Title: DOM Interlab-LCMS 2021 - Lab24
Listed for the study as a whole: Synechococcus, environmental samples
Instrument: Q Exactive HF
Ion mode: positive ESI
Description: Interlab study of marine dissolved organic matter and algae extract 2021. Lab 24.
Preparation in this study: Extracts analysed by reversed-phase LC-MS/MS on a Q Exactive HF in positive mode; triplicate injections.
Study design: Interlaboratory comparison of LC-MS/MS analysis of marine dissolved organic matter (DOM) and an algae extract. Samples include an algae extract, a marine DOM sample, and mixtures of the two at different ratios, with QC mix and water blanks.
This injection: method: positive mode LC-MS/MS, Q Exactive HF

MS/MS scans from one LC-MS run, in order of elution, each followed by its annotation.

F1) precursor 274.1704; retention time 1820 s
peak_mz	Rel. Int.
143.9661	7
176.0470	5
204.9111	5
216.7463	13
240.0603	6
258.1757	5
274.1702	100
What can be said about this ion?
Unknown.

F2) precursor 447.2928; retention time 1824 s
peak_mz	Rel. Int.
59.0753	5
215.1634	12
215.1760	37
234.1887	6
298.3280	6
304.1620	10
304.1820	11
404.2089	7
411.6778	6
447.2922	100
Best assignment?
Unassigned.

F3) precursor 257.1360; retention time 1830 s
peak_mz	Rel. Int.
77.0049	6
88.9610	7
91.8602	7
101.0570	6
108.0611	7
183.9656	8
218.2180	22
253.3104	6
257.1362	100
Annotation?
Not annotated.

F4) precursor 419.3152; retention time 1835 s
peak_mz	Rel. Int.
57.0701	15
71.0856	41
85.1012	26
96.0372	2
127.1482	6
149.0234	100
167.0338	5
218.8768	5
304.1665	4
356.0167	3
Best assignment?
Assigned ions: 149.0234 C8H5O3+, 85.1012 C6H13+, 71.0856 C5H11+, 57.0701 C4H9+. Level 4: C26H43O4+.

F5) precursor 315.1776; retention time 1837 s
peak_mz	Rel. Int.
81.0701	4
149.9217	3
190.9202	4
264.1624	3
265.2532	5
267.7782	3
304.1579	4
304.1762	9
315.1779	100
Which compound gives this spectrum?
No annotation.

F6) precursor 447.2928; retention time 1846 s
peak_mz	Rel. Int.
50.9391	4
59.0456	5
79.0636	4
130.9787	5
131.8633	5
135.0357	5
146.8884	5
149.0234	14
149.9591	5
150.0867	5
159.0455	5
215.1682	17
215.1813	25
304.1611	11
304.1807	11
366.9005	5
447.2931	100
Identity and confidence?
Unknown.

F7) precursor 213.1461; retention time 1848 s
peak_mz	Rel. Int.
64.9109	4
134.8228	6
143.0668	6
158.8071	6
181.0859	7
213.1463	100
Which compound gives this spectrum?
No annotation.

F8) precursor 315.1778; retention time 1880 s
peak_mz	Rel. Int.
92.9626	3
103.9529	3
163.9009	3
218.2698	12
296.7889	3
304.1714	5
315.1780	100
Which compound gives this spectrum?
Unassigned.
